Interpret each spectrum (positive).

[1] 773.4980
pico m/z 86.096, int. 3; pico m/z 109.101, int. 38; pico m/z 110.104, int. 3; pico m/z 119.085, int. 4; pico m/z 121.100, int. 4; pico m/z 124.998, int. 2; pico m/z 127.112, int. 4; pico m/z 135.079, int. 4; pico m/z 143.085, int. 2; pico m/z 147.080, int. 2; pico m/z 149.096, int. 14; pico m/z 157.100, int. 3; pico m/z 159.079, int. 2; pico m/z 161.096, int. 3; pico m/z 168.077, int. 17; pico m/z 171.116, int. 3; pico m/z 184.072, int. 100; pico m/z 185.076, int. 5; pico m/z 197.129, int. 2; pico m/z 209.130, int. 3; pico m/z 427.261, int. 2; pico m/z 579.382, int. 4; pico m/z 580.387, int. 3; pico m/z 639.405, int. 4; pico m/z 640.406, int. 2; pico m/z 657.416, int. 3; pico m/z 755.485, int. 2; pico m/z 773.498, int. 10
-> No annotation. Eluted at 915 s.

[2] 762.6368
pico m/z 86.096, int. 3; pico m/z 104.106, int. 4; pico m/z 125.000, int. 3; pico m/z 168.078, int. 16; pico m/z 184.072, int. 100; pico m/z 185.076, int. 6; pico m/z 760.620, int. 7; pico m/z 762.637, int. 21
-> Lipid: PC O-35:0 (C43H88NO7P, [M+H]+). Eluted at 916 s.
Peaks:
  168.078: C5H15NO3P+
  762.637: precursor

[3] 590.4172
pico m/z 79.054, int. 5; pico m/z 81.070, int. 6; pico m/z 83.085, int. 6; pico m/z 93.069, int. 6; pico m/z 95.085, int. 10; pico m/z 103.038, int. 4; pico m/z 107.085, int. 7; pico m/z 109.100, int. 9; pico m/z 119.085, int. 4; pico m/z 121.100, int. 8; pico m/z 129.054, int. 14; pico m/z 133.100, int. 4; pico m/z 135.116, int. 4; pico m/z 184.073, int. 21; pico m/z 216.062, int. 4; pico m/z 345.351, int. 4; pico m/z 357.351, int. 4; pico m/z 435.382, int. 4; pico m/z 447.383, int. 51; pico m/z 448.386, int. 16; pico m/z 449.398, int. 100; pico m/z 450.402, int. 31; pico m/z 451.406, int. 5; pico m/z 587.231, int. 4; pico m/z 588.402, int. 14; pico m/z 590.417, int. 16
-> Ion formula C31H61NO7P+; adduct and structure open. Class: Glycerophospholipids. (p = 0.95). Eluted at 917 s.
Peaks:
  79.054: C6H7+
  81.070: C6H9+
  83.085: C6H11+
  93.069: C7H9+
  95.085: C7H11+
  103.038: C4H7O3+
  107.085: C8H11+
  109.100: C8H13+
  119.085: C9H11+
  121.100: C9H13+
  129.054: C6H9O3+
  133.100: C10H13+
  135.116: C10H15+
  216.062: C5H15NO6P+
  345.351: C25H45+
  447.383: C29H51O3+
  449.398: C29H53O3+
  590.417: precursor

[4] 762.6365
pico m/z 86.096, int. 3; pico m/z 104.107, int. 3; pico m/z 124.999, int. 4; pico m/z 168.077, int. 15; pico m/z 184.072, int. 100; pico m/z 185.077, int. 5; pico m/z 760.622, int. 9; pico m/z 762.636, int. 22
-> [M+H]+ of PC O-35:0, C43H88NO7P (rule-based lipid annotation). Eluted at 918 s.
Peaks:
  168.077: C5H15NO3P+
  762.636: precursor

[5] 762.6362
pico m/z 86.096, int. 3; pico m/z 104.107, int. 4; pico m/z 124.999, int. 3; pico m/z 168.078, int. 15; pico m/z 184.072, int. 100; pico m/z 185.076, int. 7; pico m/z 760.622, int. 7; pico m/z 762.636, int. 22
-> Level 3: PC O-35:0 | C43H88NO7P | [M+H]+. Eluted at 919 s.
Peaks:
  104.107: C5H14NO+
  168.078: C5H15NO3P+
  762.636: precursor

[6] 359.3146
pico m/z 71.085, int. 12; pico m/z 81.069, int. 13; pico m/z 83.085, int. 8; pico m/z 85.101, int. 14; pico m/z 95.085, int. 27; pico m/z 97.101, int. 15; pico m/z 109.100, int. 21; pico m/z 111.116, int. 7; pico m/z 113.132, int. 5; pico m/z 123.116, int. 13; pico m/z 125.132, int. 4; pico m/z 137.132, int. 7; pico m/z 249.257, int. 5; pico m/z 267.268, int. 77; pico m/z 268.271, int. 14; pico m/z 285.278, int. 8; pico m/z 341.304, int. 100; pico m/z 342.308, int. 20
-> C21H42O4, [M+H]+: MG 18:0 or an isomer (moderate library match). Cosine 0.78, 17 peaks. Eluted at 922 s.
Peaks:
  71.085: C5H11+
  81.069: C6H9+
  83.085: C6H11+
  85.101: C6H13+
  95.085: C7H11+
  97.101: C7H13+
  109.100: C8H13+
  111.116: C8H15+
  123.116: C9H15+
  125.132: C9H17+
  137.132: C10H17+
  249.257: C18H33+
  267.268: C18H35O+ loss of C3H8O3
  285.278: C18H37O2+ loss of C3H6O2
  341.304: C21H41O3+ loss of H2O

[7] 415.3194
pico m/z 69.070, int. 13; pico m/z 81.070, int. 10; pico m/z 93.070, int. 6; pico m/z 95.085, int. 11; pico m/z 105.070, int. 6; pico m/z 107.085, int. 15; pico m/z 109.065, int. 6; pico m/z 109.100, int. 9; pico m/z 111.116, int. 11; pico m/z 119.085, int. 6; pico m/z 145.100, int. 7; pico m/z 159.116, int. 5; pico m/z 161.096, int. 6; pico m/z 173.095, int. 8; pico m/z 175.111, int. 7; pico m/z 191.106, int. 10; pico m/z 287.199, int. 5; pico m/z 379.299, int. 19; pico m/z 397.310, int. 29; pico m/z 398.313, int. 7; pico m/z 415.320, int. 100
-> Ion formula C27H43O3+; adduct and structure open. Class: Steroids and steroid derivatives. (p = 0.99). Eluted at 924 s.
Peaks:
  69.070: C5H9+
  81.070: C6H9+
  93.070: C7H9+
  95.085: C7H11+
  105.070: C8H9+
  107.085: C8H11+
  109.065: C7H9O+
  109.100: C8H13+
  111.116: C8H15+
  119.085: C9H11+
  145.100: C11H13+
  159.116: C12H15+
  161.096: C11H13O+
  173.095: C12H13O+
  175.111: C12H15O+
  191.106: C12H15O2+
  287.199: C19H27O2+
  379.299: C27H39O+ loss of 2 H2O
  397.310: C27H41O2+ loss of H2O
  415.320: precursor

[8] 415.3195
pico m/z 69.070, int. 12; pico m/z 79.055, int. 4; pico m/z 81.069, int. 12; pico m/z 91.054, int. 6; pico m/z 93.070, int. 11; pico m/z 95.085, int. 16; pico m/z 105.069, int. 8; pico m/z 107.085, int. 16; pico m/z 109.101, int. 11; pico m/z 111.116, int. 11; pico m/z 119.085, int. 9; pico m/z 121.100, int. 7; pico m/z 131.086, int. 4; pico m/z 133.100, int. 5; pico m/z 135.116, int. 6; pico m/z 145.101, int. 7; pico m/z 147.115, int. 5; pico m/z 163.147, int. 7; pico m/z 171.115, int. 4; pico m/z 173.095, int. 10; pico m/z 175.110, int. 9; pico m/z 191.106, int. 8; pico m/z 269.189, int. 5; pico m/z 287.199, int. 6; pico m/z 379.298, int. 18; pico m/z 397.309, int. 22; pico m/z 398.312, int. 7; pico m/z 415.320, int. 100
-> Likely formula C27H42O3 ([M+H]+, ion C27H43O3+). Class: Steroids and steroid derivatives. (p = 0.82). Eluted at 925 s.
Structure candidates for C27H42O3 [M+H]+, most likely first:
  CC(C)=CCCC(C)C1CCC2C1(C)CCC1C23C=CC2(CC(O)CCC12C)OO3 0.35
  CC(C=CCC(C)(C)O)C1CCC2C3C(=O)C=C4CC(O)CCC4(C)C3CCC12C 0.08
  CC(C)C(C)C=CC(C)C1CCC2C1CCC1C23C=CC2(CC(O)CCC12C)OO3 0.07
  CC1=C(C#CC2=CCCC3(C)C2CCC3C(C)CCCC(C)(C)O)CC(O)CC1O 0.04
  CCC(C)C=CC(C)C1CCC2C1(C)CCC1C23C=CC2(CC(O)CCC12C)OO3 0.03
  something else 0.43
Peaks:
  69.070: C5H9+
  79.055: C6H7+
  81.069: C6H9+
  91.054: C7H7+
  93.070: C7H9+
  95.085: C7H11+
  105.069: C8H9+
  107.085: C8H11+
  109.101: C8H13+
  111.116: C8H15+
  119.085: C9H11+
  121.100: C9H13+
  131.086: C10H11+
  133.100: C10H13+
  135.116: C10H15+
  145.101: C11H13+
  147.115: C11H15+
  163.147: C12H19+
  173.095: C12H13O+
  175.110: C12H15O+
  191.106: C12H15O2+
  269.189: C19H25O+
  287.199: C19H27O2+
  379.298: C27H39O+ loss of 2 H2O
  397.309: C27H41O2+ loss of H2O
  415.320: precursor

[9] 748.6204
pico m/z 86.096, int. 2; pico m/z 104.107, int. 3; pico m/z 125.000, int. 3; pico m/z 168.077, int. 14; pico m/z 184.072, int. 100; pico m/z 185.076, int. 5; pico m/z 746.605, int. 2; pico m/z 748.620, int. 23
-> Level 3: PC O-34:0 | C42H86NO7P | [M+H]+. Eluted at 925 s.
Peaks:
  168.077: C5H15NO3P+
  748.620: precursor

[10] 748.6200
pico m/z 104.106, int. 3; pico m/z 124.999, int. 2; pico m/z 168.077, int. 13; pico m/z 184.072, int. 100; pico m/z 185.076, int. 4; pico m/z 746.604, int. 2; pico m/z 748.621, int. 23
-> Lipid: PC O-34:0 (C42H86NO7P, [M+H]+). Eluted at 927 s.
Peaks:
  168.077: C5H15NO3P+
  748.621: precursor

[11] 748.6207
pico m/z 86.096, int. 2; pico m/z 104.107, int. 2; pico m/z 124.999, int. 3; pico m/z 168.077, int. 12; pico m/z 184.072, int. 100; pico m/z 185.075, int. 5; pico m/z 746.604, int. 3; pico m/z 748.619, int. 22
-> Level 3: PC O-34:0 | C42H86NO7P | [M+H]+. Eluted at 929 s.
Peaks:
  168.077: C5H15NO3P+
  748.619: precursor

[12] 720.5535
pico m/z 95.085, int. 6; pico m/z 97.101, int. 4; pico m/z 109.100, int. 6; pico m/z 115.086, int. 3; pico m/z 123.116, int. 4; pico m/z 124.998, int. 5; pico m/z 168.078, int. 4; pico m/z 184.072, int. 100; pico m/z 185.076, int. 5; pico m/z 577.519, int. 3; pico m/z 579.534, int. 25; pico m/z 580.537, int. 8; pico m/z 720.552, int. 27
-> Ion formula C39H79NO8P+; adduct and structure open. Class: Glycerophospholipids. (p = 0.99). Eluted at 930 s.
Peaks:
  95.085: C7H11+
  97.101: C7H13+
  109.100: C8H13+
  579.534: C37H71O4+
  720.552: precursor

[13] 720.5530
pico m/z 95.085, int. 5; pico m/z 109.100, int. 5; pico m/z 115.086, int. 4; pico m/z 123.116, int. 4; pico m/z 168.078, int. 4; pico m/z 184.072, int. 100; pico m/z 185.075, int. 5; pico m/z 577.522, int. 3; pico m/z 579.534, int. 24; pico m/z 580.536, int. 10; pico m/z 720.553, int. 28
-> Ion formula C39H79NO8P+; adduct and structure open. Class: Glycerophospholipids. (p = 0.99). Eluted at 931 s.
Peaks:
  95.085: C7H11+
  109.100: C8H13+
  579.534: C37H71O4+
  720.553: precursor

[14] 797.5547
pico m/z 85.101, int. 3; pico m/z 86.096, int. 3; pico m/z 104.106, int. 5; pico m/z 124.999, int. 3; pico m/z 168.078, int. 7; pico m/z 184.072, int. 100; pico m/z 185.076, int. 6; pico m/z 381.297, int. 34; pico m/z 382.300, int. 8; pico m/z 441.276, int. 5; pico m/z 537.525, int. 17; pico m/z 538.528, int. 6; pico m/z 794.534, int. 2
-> Unassigned. Eluted at 933 s.

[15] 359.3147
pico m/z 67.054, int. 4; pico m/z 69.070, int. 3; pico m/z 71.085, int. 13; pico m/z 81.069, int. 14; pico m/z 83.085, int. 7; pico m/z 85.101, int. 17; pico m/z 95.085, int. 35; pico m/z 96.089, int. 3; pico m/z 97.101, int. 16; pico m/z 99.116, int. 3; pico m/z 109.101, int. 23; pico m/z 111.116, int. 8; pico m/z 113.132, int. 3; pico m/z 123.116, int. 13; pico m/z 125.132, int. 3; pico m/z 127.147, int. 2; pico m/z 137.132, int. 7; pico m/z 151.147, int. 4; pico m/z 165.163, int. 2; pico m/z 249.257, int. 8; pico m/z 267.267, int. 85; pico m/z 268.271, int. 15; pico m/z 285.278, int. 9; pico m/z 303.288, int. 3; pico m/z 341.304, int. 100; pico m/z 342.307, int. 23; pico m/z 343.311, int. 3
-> [M+H]+ of C21H42O4. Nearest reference: MG 18:0; the fit is partial. Belongs to monoacylglycerol. Eluted at 937 s.
Peaks:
  67.054: C5H7+
  69.070: C5H9+
  71.085: C5H11+
  81.069: C6H9+
  83.085: C6H11+
  85.101: C6H13+
  95.085: C7H11+
  97.101: C7H13+
  99.116: C7H15+
  109.101: C8H13+
  111.116: C8H15+
  123.116: C9H15+
  125.132: C9H17+
  137.132: C10H17+
  151.147: C11H19+
  165.163: C12H21+
  249.257: C18H33+
  267.267: C18H35O+ loss of C3H8O3
  285.278: C18H37O2+ loss of C3H6O2
  341.304: C21H41O3+ loss of H2O

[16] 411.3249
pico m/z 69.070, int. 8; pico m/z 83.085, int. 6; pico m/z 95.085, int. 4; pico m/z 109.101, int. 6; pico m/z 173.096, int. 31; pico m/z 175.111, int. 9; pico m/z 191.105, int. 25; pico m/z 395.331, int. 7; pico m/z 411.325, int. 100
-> Ion formula C28H43O2+; adduct and structure open. Class: Steroids and steroid derivatives. (p = 1.00). Eluted at 940 s.
Peaks:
  69.070: C5H9+
  83.085: C6H11+
  95.085: C7H11+
  109.101: C8H13+
  173.096: C12H13O+
  175.111: C12H15O+
  191.105: C12H15O2+
  411.325: precursor

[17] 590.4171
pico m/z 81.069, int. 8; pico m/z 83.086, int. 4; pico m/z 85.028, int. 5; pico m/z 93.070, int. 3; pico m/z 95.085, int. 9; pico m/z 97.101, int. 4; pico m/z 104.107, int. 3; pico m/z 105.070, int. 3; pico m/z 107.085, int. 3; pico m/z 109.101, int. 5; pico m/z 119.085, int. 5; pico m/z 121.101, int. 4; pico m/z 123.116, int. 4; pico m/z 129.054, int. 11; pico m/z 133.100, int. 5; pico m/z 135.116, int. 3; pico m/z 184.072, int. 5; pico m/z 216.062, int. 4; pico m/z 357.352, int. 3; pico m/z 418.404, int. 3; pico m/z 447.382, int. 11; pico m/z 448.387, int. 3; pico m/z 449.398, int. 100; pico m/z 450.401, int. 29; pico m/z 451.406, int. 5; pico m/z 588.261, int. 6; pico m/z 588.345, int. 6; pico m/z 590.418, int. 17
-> Ion formula C31H61NO7P+; adduct and structure open. Class: Glycerophospholipids. (p = 0.95). Eluted at 943 s.
Peaks:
  81.069: C6H9+
  85.028: C4H5O2+
  95.085: C7H11+
  97.101: C7H13+
  109.101: C8H13+
  119.085: C9H11+
  129.054: C6H9O3+
  133.100: C10H13+
  447.382: C29H51O3+
  449.398: C29H53O3+
  590.418: precursor

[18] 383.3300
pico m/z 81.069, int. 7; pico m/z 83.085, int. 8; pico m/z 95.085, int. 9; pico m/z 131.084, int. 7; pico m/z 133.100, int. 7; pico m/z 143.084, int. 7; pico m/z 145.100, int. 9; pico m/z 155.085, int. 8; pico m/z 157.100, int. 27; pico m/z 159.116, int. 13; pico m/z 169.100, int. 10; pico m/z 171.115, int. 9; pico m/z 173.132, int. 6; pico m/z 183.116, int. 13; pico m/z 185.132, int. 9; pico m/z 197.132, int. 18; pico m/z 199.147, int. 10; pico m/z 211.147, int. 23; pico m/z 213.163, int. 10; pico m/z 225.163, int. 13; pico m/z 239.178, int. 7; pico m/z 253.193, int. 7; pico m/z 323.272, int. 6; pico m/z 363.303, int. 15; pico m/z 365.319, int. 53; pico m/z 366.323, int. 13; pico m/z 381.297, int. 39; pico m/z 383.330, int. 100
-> Ion formula C27H43O+; adduct and structure open. (p = 1.00). Eluted at 944 s.
Structure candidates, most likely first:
  CC(C)CCCC(C)C1CC=C2C3=C(CCC21C)C1(C)CCC(O)CC1=CC3 as [M+H]+ 0.08
  CC(C)CCCC(C)C1CCC2C3C(O)C=C4CC(O)CCC4(C)C3CC(O)C12C as [M+H-2H2O]+ 0.06
  something else 0.86
Peaks:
  81.069: C6H9+
  83.085: C6H11+
  95.085: C7H11+
  131.084: C10H11+
  133.100: C10H13+
  143.084: C11H11+
  145.100: C11H13+
  155.085: C12H11+
  157.100: C12H13+
  159.116: C12H15+
  169.100: C13H13+
  171.115: C13H15+
  173.132: C13H17+
  183.116: C14H15+
  185.132: C14H17+
  197.132: C15H17+
  199.147: C15H19+
  211.147: C16H19+
  213.163: C16H21+
  225.163: C17H21+
  239.178: C18H23+
  253.193: C19H25+
  323.272: C24H35+ loss of C3H8O
  365.319: C27H41+ loss of H2O
  383.330: precursor

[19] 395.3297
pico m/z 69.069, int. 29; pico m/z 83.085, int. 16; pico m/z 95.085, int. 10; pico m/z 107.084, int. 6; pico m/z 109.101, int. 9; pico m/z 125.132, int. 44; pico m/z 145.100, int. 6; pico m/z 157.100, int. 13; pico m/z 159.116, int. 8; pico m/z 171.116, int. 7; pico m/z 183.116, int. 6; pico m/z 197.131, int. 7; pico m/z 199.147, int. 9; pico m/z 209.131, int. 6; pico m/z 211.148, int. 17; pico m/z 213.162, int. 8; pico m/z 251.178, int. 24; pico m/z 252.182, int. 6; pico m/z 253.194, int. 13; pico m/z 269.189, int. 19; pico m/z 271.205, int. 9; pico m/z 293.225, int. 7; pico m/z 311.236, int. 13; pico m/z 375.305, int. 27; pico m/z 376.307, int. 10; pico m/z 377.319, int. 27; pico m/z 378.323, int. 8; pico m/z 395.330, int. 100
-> Likely formula C28H42O ([M+H]+, ion C28H43O+). Class: Steroids and steroid derivatives. (p = 0.72). Eluted at 944 s.
Structure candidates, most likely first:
  CC(C)C(C)C=CC(C)C1CC=C2C3=C(CCC21C)C1(C)CCC(O)CC1=CC3 as [M+H]+ 0.34
  Cerevisterol, CC(C)C(C)C=CC(C)C1CCC2C3=CC(O)C4(O)CC(O)CCC4(C)C3CCC21C as [M+H-2H2O]+ 0.14
  something else 0.52
Peaks:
  69.069: C5H9+
  83.085: C6H11+
  95.085: C7H11+
  107.084: C8H11+
  109.101: C8H13+
  125.132: C9H17+
  145.100: C11H13+
  157.100: C12H13+
  159.116: C12H15+
  171.116: C13H15+
  183.116: C14H15+
  197.131: C15H17+
  199.147: C15H19+
  209.131: C16H17+
  211.148: C16H19+
  213.162: C16H21+
  251.178: C19H23+
  253.194: C19H25+
  269.189: C19H25O+
  271.205: C19H27O+
  293.225: C22H29+
  311.236: C22H31O+ loss of C6H12
  377.319: C28H41+ loss of H2O
  395.330: precursor

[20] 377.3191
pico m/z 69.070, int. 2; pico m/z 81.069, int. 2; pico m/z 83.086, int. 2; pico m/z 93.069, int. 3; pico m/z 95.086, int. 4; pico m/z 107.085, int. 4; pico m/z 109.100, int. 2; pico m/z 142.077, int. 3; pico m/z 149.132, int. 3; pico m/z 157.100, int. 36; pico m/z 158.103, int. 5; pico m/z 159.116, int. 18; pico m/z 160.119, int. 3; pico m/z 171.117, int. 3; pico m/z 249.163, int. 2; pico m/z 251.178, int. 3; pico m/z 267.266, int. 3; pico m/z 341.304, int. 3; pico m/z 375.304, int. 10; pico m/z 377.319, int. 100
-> Ion formula C28H41+; adduct and structure open. (p = 0.92). Eluted at 944 s.
Peaks:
  69.070: C5H9+
  81.069: C6H9+
  83.086: C6H11+
  93.069: C7H9+
  95.086: C7H11+
  107.085: C8H11+
  109.100: C8H13+
  149.132: C11H17+
  157.100: C12H13+
  159.116: C12H15+
  171.117: C13H15+
  249.163: C19H21+
  251.178: C19H23+
  377.319: precursor

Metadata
Organism: Dictyonella (sponge)
Preparation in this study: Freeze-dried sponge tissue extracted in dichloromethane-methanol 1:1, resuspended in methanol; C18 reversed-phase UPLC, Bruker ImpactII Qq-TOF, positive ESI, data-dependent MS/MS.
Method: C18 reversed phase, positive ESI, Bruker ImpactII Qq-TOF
Material: frozen sponge tissue
Setting: Solomon Islands
Extract: dichloromethane-methanol (1:1)
Study: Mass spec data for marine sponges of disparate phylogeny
